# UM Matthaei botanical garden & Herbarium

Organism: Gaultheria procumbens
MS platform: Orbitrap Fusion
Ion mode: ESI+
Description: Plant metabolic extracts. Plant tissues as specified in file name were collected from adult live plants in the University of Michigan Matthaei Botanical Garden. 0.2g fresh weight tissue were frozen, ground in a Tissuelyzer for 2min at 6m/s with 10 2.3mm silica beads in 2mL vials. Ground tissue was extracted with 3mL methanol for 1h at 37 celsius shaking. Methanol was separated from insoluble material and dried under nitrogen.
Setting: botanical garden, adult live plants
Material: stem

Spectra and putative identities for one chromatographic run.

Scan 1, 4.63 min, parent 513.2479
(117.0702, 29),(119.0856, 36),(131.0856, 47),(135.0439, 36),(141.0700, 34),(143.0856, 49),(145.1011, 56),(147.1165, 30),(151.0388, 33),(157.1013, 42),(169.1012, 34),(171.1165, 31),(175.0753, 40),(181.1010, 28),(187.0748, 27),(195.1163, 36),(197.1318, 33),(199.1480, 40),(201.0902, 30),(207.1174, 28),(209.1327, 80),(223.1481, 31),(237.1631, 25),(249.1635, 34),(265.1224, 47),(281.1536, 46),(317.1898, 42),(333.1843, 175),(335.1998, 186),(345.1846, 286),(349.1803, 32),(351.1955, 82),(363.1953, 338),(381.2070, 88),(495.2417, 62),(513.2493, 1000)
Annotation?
The ion is C29H37O8+. Likely class: Steroids and steroid derivatives. (p = 0.99).
Assigned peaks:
  513.2493 = C29H37O8+ precursor
  381.2070 = C24H29O4+ (C5H8O4 lost)
  363.1953 = C24H27O3+ (C5H10O5 lost)
  351.1955 = C23H27O3+ (C6H10O5 lost)
  349.1803 = C23H25O3+ (C6H12O5 lost)
  345.1846 = C24H25O2+ (C5H12O6 lost)
  335.1998 = C23H27O2+ (C6H10O6 lost)
  333.1843 = C23H25O2+ (C6H12O6 lost)
  317.1898 = C23H25O+ (C6H12O7 lost)
  281.1536 = C19H21O2+
  265.1224 = C18H17O2+
  249.1635 = C19H21+
  237.1631 = C18H21+
  223.1481 = C17H19+
  209.1327 = C16H17+
  207.1174 = C16H15+
  201.0902 = C13H13O2+
  199.1480 = C15H19+
  197.1318 = C15H17+
  195.1163 = C15H15+
  187.0748 = C12H11O2+
  181.1010 = C14H13+
  175.0753 = C11H11O2+
  171.1165 = C13H15+
  169.1012 = C13H13+
  157.1013 = C12H13+
  151.0388 = C8H7O3+
  147.1165 = C11H15+
  145.1011 = C11H13+
  143.0856 = C11H11+
  141.0700 = C11H9+
  135.0439 = C8H7O2+
  131.0856 = C10H11+
  119.0856 = C9H11+
  117.0702 = C9H9+

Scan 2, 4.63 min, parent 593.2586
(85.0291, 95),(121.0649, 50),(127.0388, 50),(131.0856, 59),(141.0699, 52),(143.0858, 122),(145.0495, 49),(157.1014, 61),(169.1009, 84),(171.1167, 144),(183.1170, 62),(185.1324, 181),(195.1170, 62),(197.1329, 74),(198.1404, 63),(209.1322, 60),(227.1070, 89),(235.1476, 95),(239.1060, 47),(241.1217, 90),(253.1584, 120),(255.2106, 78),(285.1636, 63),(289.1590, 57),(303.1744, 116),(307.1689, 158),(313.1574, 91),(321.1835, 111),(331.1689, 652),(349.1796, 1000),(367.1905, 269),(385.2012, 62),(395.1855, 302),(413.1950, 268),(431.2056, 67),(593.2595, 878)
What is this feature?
Ion C30H41O12+, likely [M+H]+ of C30H40O12; structure open. Likely class: Steroids and steroid derivatives. (p = 0.99).
Ranked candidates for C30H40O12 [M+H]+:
  CC12CCC3C(CCC4(OC5OC(CO)C(O)C(O)C5O)C=CCCC34O)C1(O)CC(OC=O)C2c1ccc(=O)oc1, p=10%
  none of these, p=90%
Assigned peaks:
  593.2595 = C30H41O12+ precursor
  431.2056 = C24H31O7+ (C6H10O5 lost)
  413.1950 = C24H29O6+ (C6H12O6 lost)
  395.1855 = C24H27O5+ (C6H14O7 lost)
  385.2012 = C23H29O5+
  367.1905 = C23H27O4+
  349.1796 = C23H25O3+
  321.1835 = C22H25O2+
  313.1574 = C23H21O+
  307.1689 = C21H23O2+
  303.1744 = C22H23O+
  289.1590 = C21H21O+
  285.1636 = C22H21+
  255.2106 = C19H27+
  253.1584 = C18H21O+
  241.1217 = C16H17O2+
  239.1060 = C16H15O2+
  235.1476 = C18H19+
  227.1070 = C15H15O2+
  209.1322 = C16H17+
  197.1329 = C15H17+
  195.1170 = C15H15+
  185.1324 = C14H17+
  183.1170 = C14H15+
  171.1167 = C13H15+
  169.1009 = C13H13+
  157.1014 = C12H13+
  145.0495 = C6H9O4+
  143.0858 = C11H11+
  141.0699 = C11H9+
  131.0856 = C10H11+
  127.0388 = C6H7O3+
  121.0649 = C8H9O+
  85.0291 = C4H5O2+

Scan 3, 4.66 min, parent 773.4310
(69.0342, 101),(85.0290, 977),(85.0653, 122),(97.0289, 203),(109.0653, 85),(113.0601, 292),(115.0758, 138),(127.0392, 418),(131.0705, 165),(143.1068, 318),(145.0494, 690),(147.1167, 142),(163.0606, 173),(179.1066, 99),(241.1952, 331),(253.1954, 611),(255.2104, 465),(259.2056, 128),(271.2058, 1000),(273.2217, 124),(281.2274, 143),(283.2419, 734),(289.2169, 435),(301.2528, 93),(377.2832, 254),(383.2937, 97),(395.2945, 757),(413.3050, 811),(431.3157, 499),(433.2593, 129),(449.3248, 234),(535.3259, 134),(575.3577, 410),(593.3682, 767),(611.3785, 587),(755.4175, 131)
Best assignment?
Ion C39H65O15+, likely [M+H]+ of C39H64O15; structure open. Likely class: Steroids and steroid derivatives. (p = 0.93).
Assigned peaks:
  755.4175 = C39H63O14+ (H2O lost)
  611.3785 = C33H55O10+ (C6H10O5 lost)
  593.3682 = C33H53O9+ (C6H12O6 lost)
  575.3577 = C33H51O8+ (C6H14O7 lost)
  535.3259 = C30H47O8+
  449.3248 = C27H45O5+
  433.2593 = C25H37O6+
  431.3157 = C27H43O4+
  413.3050 = C27H41O3+
  395.2945 = C27H39O2+
  383.2937 = C26H39O2+
  377.2832 = C27H37O+
  301.2528 = C21H33O+
  289.2169 = C19H29O2+
  283.2419 = C21H31+
  281.2274 = C21H29+
  273.2217 = C19H29O+
  271.2058 = C19H27O+
  259.2056 = C18H27O+
  255.2104 = C19H27+
  253.1954 = C19H25+
  241.1952 = C18H25+
  179.1066 = C11H15O2+
  163.0606 = C6H11O5+
  147.1167 = C11H15+
  145.0494 = C6H9O4+
  143.1068 = C8H15O2+
  131.0705 = C6H11O3+
  127.0392 = C6H7O3+
  115.0758 = C6H11O2+
  113.0601 = C6H9O2+
  109.0653 = C7H9O+
  97.0289 = C5H5O2+
  85.0653 = C5H9O+
  85.0290 = C4H5O2+
  69.0342 = C4H5O+

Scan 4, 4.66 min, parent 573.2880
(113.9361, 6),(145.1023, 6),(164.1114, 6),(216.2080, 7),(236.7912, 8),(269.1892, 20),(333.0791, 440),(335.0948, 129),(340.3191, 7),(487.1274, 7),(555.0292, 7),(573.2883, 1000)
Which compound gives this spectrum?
Ion C26H46NaO12+, likely [M+Na]+ of C26H46O12; structure open. (p = 0.98).
Assigned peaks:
  573.2883 = C26H46NaO12+ precursor
  335.0948 = C11H20NaO10+
  333.0791 = C11H18NaO10+
  269.1892 = C19H25O+

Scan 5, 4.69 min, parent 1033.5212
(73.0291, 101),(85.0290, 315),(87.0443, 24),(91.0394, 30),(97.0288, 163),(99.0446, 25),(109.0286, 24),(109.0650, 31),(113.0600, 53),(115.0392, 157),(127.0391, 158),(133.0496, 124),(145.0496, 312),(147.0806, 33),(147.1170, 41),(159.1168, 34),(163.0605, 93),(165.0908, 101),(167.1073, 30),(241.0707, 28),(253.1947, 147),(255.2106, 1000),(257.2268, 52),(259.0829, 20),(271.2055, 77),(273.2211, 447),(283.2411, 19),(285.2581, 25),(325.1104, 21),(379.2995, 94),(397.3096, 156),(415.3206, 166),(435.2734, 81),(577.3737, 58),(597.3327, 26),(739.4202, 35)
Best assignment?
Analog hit: a known compound | CC1CCC2(OC1)OC1CC3C4CCC5CC(OC6OC(CO)C(OC7OC(COC8OCC(O)C(O)C8O)C(OC8OC(CO)C(O)C(O)C8O)C(O)C7O)C(O)C6O)CCC5(C)C4CCC3(C)C1C2C | [M+H]+ | delta -2.0157 | -H2. That gives C50H80O22 ([M+H]+). The link is tentative.
Assigned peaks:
  577.3737 = C33H53O8+
  415.3206 = C27H43O3+
  397.3096 = C27H41O2+
  379.2995 = C27H39O+
  285.2581 = C21H33+
  283.2411 = C21H31+
  273.2211 = C19H29O+
  271.2055 = C19H27O+
  255.2106 = C19H27+
  253.1947 = C19H25+
  241.0707 = C11H13O6+
  163.0605 = C6H11O5+
  159.1168 = C12H15+
  147.1170 = C11H15+
  145.0496 = C6H9O4+
  133.0496 = C5H9O4+
  127.0391 = C6H7O3+
  115.0392 = C5H7O3+
  113.0600 = C6H9O2+
  109.0286 = C6H5O2+
  99.0446 = C5H7O2+
  97.0288 = C5H5O2+
  91.0394 = C3H7O3+
  87.0443 = C4H7O2+
  85.0290 = C4H5O2+
  73.0291 = C3H5O2+

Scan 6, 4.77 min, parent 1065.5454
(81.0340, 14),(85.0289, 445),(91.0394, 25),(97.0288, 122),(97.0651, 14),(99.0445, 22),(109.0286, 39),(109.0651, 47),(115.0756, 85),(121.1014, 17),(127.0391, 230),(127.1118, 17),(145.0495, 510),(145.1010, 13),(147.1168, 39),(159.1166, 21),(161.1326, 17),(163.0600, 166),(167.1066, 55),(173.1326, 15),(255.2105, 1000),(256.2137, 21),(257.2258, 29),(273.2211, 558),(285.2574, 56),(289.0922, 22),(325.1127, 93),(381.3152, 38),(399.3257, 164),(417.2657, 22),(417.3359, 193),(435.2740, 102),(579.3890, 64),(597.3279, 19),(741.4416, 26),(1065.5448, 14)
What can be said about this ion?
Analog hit: Shatavarin I | CC(CCC1(O)OC2CC3C4CCC5CC(OC6OC(CO)C(OC7OC(C)C(O)C(O)C7O)C(O)C6OC6OC(CO)C(O)C(O)C6O)CCC5(C)C4CCC3(C)C2C1C)COC1OC(CO)C(O)C(O)C1O | [M+H]+ | delta -2.0157 | -H2. Formula C51H84O23, [M+H]+. The scaffold is a hypothesis.
Assigned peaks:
  1065.5448 = C51H85O23+ precursor
  417.3359 = C27H45O3+
  399.3257 = C27H43O2+
  285.2574 = C21H33+
  273.2211 = C19H29O+
  255.2105 = C19H27+
  173.1326 = C13H17+
  167.1066 = C10H15O2+
  163.0600 = C6H11O5+
  161.1326 = C12H17+
  159.1166 = C12H15+
  147.1168 = C11H15+
  145.1010 = C11H13+
  145.0495 = C6H9O4+
  127.0391 = C6H7O3+
  121.1014 = C9H13+
  115.0756 = C6H11O2+
  109.0651 = C7H9O+
  109.0286 = C6H5O2+
  99.0445 = C5H7O2+
  97.0651 = C6H9O+
  97.0288 = C5H5O2+
  91.0394 = C3H7O3+
  85.0289 = C4H5O2+
  81.0340 = C5H5O+

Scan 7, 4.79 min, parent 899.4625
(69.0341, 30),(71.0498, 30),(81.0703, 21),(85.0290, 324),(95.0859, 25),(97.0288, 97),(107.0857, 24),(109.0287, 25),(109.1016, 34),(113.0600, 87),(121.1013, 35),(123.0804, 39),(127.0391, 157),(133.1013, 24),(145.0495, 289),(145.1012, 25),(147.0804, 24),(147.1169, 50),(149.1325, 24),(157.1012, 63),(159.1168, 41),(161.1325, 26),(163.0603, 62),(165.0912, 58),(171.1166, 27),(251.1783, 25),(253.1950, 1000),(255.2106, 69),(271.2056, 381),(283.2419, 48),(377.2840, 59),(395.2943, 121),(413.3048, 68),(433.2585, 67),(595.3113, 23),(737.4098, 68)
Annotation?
The ion is C45H71O18+. Likely class: Steroids and steroid derivatives. (p = 0.98).
Assigned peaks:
  737.4098 = C39H61O13+ (C6H10O5 lost)
  433.2585 = C25H37O6+
  413.3048 = C27H41O3+
  395.2943 = C27H39O2+
  377.2840 = C27H37O+
  283.2419 = C21H31+
  271.2056 = C19H27O+
  255.2106 = C19H27+
  253.1950 = C19H25+
  165.0912 = C10H13O2+
  163.0603 = C6H11O5+
  159.1168 = C12H15+
  157.1012 = C12H13+
  147.1169 = C11H15+
  145.0495 = C6H9O4+
  127.0391 = C6H7O3+
  113.0600 = C6H9O2+
  97.0288 = C5H5O2+
  85.0290 = C4H5O2+

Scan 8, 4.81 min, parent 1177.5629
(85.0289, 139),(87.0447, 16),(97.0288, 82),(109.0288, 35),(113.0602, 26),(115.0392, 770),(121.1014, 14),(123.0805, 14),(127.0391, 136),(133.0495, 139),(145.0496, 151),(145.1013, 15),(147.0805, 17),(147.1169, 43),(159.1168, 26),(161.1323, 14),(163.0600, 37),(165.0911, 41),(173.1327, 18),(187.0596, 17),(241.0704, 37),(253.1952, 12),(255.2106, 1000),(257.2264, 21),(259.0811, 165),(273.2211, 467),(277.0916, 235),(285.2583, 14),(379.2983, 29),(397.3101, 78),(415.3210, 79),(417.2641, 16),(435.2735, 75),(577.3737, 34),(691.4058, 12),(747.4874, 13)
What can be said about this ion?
The ion is C56H89O26+. Likely class: Steroids and steroid derivatives. (p = 0.97).
Assigned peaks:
  435.2735 = C25H39O6+
  415.3210 = C27H43O3+
  397.3101 = C27H41O2+
  277.0916 = C11H17O8+
  273.2211 = C19H29O+
  259.0811 = C11H15O7+
  255.2106 = C19H27+
  165.0911 = C10H13O2+
  147.1169 = C11H15+
  145.0496 = C6H9O4+
  133.0495 = C5H9O4+
  127.0391 = C6H7O3+
  115.0392 = C5H7O3+
  97.0288 = C5H5O2+
  85.0289 = C4H5O2+

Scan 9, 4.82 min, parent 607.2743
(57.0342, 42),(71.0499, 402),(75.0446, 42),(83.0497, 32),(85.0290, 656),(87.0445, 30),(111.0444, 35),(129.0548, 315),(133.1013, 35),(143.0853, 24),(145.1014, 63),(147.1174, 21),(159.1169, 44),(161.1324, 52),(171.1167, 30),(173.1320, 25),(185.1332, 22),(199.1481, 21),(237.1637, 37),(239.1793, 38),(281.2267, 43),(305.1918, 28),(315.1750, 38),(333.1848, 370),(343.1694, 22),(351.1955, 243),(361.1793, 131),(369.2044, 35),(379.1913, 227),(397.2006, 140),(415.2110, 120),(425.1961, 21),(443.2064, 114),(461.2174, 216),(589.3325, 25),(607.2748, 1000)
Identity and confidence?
Ion C31H43O12+, likely [M+H]+ of C31H42O12; structure open. Likely class: Steroids and steroid derivatives. (p = 0.99).
Ranked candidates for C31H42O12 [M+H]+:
  CC1OC(OC2CCC3(C=O)C4CCC5(C)C(c6ccc(=O)oc6)C(OC=O)CC5(O)C4CCC3(O)C2)C(O)C(O)C1O (in silico), p=16%
  none of these, p=84%
Assigned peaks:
  607.2748 = C31H43O12+ precursor
  461.2174 = C25H33O8+ (C6H10O4 lost)
  443.2064 = C25H31O7+ (C6H12O5 lost)
  415.2110 = C24H31O6+ (C7H12O6 lost)
  397.2006 = C24H29O5+
  379.1913 = C24H27O4+
  369.2044 = C23H29O4+
  351.1955 = C23H27O3+
  333.1848 = C23H25O2+
  315.1750 = C23H23O+
  281.2267 = C21H29+
  239.1793 = C18H23+
  237.1637 = C18H21+
  171.1167 = C13H15+
  161.1324 = C12H17+
  159.1169 = C12H15+
  145.1014 = C11H13+
  133.1013 = C10H13+
  129.0548 = C6H9O3+
  111.0444 = C6H7O2+
  87.0445 = C4H7O2+
  85.0290 = C4H5O2+
  83.0497 = C5H7O+
  75.0446 = C3H7O2+
  71.0499 = C4H7O+
  57.0342 = C3H5O+

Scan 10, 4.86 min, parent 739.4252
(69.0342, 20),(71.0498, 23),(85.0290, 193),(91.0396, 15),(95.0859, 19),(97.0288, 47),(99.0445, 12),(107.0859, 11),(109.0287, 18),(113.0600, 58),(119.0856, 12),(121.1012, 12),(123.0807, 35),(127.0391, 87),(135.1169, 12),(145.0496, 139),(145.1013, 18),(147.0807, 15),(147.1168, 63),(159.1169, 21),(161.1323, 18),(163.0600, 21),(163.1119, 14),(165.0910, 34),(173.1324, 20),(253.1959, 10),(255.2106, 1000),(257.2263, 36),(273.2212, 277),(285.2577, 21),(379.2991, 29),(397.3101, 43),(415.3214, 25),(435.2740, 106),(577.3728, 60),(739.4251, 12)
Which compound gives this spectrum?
The ion is C39H63O13+. Likely class: Steroids and steroid derivatives. (p = 0.99).
Assigned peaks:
  739.4251 = C39H63O13+ precursor
  577.3728 = C33H53O8+ (C6H10O5 lost)
  435.2740 = C25H39O6+
  397.3101 = C27H41O2+
  273.2212 = C19H29O+
  255.2106 = C19H27+
  147.1168 = C11H15+
  145.0496 = C6H9O4+
  127.0391 = C6H7O3+
  113.0600 = C6H9O2+
  97.0288 = C5H5O2+
  85.0290 = C4H5O2+

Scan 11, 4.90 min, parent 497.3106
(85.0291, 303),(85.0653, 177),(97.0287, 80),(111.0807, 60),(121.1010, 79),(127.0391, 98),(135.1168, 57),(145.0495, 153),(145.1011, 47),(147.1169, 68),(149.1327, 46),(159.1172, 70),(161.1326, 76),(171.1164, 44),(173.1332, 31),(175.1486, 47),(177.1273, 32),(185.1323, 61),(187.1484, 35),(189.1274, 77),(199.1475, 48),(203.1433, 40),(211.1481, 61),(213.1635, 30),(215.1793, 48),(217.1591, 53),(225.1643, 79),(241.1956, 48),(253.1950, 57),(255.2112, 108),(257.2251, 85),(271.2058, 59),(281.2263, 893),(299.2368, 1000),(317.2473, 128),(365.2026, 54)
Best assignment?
Ion C27H45O8+, likely [M+H]+ of C27H44O8; structure open. Likely class: Steroids and steroid derivatives. (p = 0.84).
Assigned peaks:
  317.2473 = C21H33O2+ (C6H12O6 lost)
  299.2368 = C21H31O+ (C6H14O7 lost)
  271.2058 = C19H27O+
  257.2251 = C19H29+
  255.2112 = C19H27+
  253.1950 = C19H25+
  241.1956 = C18H25+
  225.1643 = C17H21+
  217.1591 = C15H21O+
  215.1793 = C16H23+
  211.1481 = C16H19+
  199.1475 = C15H19+
  189.1274 = C13H17O+
  185.1323 = C14H17+
  175.1486 = C13H19+
  171.1164 = C13H15+
  161.1326 = C12H17+
  159.1172 = C12H15+
  149.1327 = C11H17+
  147.1169 = C11H15+
  145.1011 = C11H13+
  145.0495 = C6H9O4+
  135.1168 = C10H15+
  127.0391 = C6H7O3+
  121.1010 = C9H13+
  111.0807 = C7H11O+
  97.0287 = C5H5O2+
  85.0653 = C5H9O+
  85.0291 = C4H5O2+

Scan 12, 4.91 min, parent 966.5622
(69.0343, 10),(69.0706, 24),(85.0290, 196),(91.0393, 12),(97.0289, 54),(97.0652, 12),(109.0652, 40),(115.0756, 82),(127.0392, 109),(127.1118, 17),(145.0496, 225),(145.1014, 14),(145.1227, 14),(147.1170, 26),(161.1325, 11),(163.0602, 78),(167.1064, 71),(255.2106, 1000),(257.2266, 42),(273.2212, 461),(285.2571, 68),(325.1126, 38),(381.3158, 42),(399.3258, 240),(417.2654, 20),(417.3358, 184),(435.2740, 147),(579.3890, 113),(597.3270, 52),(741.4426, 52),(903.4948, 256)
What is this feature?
Ion C47H84NO19+, likely [M+NH4]+ of C47H80O19; structure open. Likely class: Steroids and steroid derivatives. (p = 0.98).
Assigned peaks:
  903.4948 = C45H75O18+ (C2H9NO lost)
  741.4426 = C39H65O13+
  597.3270 = C31H49O11+
  579.3890 = C33H55O8+
  435.2740 = C25H39O6+
  417.3358 = C27H45O3+
  399.3258 = C27H43O2+
  381.3158 = C27H41O+
  285.2571 = C21H33+
  273.2212 = C19H29O+
  257.2266 = C19H29+
  255.2106 = C19H27+
  167.1064 = C10H15O2+
  163.0602 = C6H11O5+
  145.0496 = C6H9O4+
  127.0392 = C6H7O3+
  115.0756 = C6H11O2+
  109.0652 = C7H9O+
  97.0289 = C5H5O2+
  85.0290 = C4H5O2+

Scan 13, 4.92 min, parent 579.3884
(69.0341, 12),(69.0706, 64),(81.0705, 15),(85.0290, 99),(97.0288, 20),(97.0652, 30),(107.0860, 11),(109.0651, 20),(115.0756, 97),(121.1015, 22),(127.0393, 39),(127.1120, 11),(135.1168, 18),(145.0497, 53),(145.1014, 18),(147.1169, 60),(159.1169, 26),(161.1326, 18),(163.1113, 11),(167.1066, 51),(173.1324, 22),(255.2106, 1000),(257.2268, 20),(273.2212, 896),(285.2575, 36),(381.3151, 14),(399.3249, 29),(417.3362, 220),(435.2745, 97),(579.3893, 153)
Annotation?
Tentative: Timosaponin a1 (C33H54O8, [M+H]+), C12(CCC(C)CO1)OC1CC3C4CCC5CC(OC6OC(CO)C(O)C(O)C6O)CCC5(C)C4CCC3(C)C1C2C, or a close isomer. Class: Steroids and steroid derivatives.
Assigned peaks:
  579.3893 = C33H55O8+ precursor
  435.2745 = C25H39O6+ (C8H16O2 lost)
  285.2575 = C21H33+
  273.2212 = C19H29O+
  255.2106 = C19H27+
  147.1169 = C11H15+
  145.0497 = C6H9O4+
  127.0393 = C6H7O3+
  115.0756 = C6H11O2+
  85.0290 = C4H5O2+
  69.0706 = C5H9+

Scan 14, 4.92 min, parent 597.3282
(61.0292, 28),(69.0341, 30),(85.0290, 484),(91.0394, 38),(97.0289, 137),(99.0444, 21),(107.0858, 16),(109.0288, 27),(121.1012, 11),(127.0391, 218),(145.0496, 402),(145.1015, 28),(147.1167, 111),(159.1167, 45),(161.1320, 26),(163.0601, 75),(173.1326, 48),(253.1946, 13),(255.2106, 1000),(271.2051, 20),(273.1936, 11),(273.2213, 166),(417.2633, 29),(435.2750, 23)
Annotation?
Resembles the [M+H]+ spectrum of Steviolbioside (C=C1CC23CCC4C(C)(C(=O)O)CCCC4(C)C2CCC1(OC1OC(CO)C(O)C(O)C1OC1OC(CO)C(O)C(O)C1O)C3, m/z 643.3324); the precursor differs by -CH2O2. So [M+H]+ of C31H48O11. Treat the relationship as a lead only.
Assigned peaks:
  435.2750 = C25H39O6+ (C6H10O5 lost)
  273.2213 = C19H29O+
  255.2106 = C19H27+
  163.0601 = C6H11O5+
  145.0496 = C6H9O4+
  127.0391 = C6H7O3+
  121.1012 = C9H13+
  109.0288 = C6H5O2+
  99.0444 = C5H7O2+
  97.0289 = C5H5O2+
  91.0394 = C3H7O3+
  85.0290 = C4H5O2+
  69.0341 = C4H5O+
  61.0292 = C2H5O2+

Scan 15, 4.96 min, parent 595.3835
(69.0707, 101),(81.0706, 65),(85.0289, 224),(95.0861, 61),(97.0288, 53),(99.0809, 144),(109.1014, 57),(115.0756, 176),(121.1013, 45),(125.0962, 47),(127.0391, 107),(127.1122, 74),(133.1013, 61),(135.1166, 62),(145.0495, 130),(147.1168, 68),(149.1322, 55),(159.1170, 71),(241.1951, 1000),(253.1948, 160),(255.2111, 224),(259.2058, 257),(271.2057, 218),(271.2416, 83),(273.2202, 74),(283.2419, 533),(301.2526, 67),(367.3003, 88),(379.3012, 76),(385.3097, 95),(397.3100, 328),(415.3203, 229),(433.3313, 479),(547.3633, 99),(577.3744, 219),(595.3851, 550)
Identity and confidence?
Ion C33H55O9+, likely [M+H]+ of C33H54O9; structure open. Likely class: Steroids and steroid derivatives. (p = 0.95).
Assigned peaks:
  595.3851 = C33H55O9+ precursor
  577.3744 = C33H53O8+ (H2O lost)
  547.3633 = C32H51O7+ (CH4O2 lost)
  433.3313 = C27H45O4+ (C6H10O5 lost)
  415.3203 = C27H43O3+ (C6H12O6 lost)
  397.3100 = C27H41O2+ (C6H14O7 lost)
  385.3097 = C26H41O2+
  367.3003 = C26H39O+
  301.2526 = C21H33O+
  283.2419 = C21H31+
  273.2202 = C19H29O+
  271.2416 = C20H31+
  271.2057 = C19H27O+
  259.2058 = C18H27O+
  255.2111 = C19H27+
  253.1948 = C19H25+
  241.1951 = C18H25+
  159.1170 = C12H15+
  149.1322 = C11H17+
  147.1168 = C11H15+
  145.0495 = C6H9O4+
  135.1166 = C10H15+
  133.1013 = C10H13+
  127.1122 = C8H15O+
  127.0391 = C6H7O3+
  125.0962 = C8H13O+
  121.1013 = C9H13+
  115.0756 = C6H11O2+
  109.1014 = C8H13+
  99.0809 = C6H11O+
  97.0288 = C5H5O2+
  95.0861 = C7H11+
  85.0289 = C4H5O2+
  81.0706 = C6H9+
  69.0707 = C5H9+

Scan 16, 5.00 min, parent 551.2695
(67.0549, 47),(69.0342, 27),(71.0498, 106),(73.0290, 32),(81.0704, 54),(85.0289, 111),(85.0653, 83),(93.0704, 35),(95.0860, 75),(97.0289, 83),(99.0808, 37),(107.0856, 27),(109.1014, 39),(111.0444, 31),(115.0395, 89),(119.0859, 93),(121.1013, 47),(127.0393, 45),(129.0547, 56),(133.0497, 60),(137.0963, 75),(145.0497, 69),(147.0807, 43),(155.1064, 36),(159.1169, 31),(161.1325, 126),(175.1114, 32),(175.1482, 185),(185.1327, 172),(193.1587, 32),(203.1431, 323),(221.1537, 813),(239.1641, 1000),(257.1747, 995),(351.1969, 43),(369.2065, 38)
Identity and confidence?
The ion is C25H43O13+. (p = 0.98).
Assigned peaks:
  257.1747 = C14H25O4+
  239.1641 = C14H23O3+
  221.1537 = C14H21O2+
  203.1431 = C14H19O+
  185.1327 = C14H17+
  175.1482 = C13H19+
  161.1325 = C12H17+
  147.0807 = C10H11O+
  145.0497 = C6H9O4+
  137.0963 = C9H13O+
  133.0497 = C5H9O4+
  129.0547 = C6H9O3+
  127.0393 = C6H7O3+
  121.1013 = C9H13+
  119.0859 = C9H11+
  115.0395 = C5H7O3+
  97.0289 = C5H5O2+
  95.0860 = C7H11+
  85.0653 = C5H9O+
  85.0289 = C4H5O2+
  81.0704 = C6H9+
  71.0498 = C4H7O+
  67.0549 = C5H7+

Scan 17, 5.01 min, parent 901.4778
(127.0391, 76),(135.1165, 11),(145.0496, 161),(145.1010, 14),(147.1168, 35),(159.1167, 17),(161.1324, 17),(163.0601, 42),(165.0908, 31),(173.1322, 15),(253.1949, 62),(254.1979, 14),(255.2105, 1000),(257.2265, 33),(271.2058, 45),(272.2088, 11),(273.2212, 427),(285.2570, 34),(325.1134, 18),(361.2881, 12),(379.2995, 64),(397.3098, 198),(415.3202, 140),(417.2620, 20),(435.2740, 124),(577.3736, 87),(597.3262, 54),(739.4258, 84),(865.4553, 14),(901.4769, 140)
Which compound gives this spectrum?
The ion is C45H73O18+. Likely class: Steroids and steroid derivatives. (p = 1.00).
Ranked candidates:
  C=C(CCC1=C(C)C2C(CC3C4CCC5CC(OC6OC(CO)C(O)C(O)C6OC6OC(CO)C(O)C(O)C6O)CCC5(C)C4CCC32C)O1)COC1OC(CO)C(O)C(O)C1O as [M+H]+, p=8%
  C=C(CCC1(O)OC2CC3C4CCC5CC(OC6OC(CO)C(OC7OC(CO)C(O)C(O)C7O)C(O)C6O)CCC5(C)C4CCC3(C)C2C1C)COC1OC(CO)C(O)C(O)C1O as [M+H-H2O]+, p=4%
  none of these, p=88%
Assigned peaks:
  901.4769 = C45H73O18+ precursor
  739.4258 = C39H63O13+ (C6H10O5 lost)
  597.3262 = C31H49O11+
  577.3736 = C33H53O8+
  435.2740 = C25H39O6+
  415.3202 = C27H43O3+
  397.3098 = C27H41O2+
  379.2995 = C27H39O+
  273.2212 = C19H29O+
  271.2058 = C19H27O+
  255.2105 = C19H27+
  253.1949 = C19H25+
  163.0601 = C6H11O5+
  145.0496 = C6H9O4+
  127.0391 = C6H7O3+

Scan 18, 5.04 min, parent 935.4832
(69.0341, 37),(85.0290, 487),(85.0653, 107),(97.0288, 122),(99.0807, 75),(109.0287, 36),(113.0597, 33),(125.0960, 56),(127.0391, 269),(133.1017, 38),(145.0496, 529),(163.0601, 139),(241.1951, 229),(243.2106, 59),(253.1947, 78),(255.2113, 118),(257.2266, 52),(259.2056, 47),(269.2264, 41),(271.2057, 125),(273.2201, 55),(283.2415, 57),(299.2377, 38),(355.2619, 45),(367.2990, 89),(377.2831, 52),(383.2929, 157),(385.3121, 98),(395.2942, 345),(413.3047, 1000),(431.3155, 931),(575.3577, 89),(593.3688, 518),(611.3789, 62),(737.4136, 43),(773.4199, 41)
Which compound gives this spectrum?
Ion C45H75O20+, likely [M+H]+ of C45H74O20; structure open. Likely class: Steroids and steroid derivatives. (p = 0.96).
Assigned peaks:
  773.4199 = C35H65O18+ (C10H10O2 lost)
  611.3789 = C33H55O10+
  593.3688 = C33H53O9+
  575.3577 = C33H51O8+
  431.3155 = C27H43O4+
  413.3047 = C27H41O3+
  395.2942 = C27H39O2+
  385.3121 = C26H41O2+
  383.2929 = C26H39O2+
  377.2831 = C27H37O+
  367.2990 = C26H39O+
  355.2619 = C24H35O2+
  283.2415 = C21H31+
  273.2201 = C19H29O+
  271.2057 = C19H27O+
  269.2264 = C20H29+
  259.2056 = C18H27O+
  257.2266 = C19H29+
  255.2113 = C19H27+
  253.1947 = C19H25+
  243.2106 = C18H27+
  241.1951 = C18H25+
  163.0601 = C6H11O5+
  145.0496 = C6H9O4+
  127.0391 = C6H7O3+
  125.0960 = C8H13O+
  99.0807 = C6H11O+
  97.0288 = C5H5O2+
  85.0653 = C5H9O+
  85.0290 = C4H5O2+
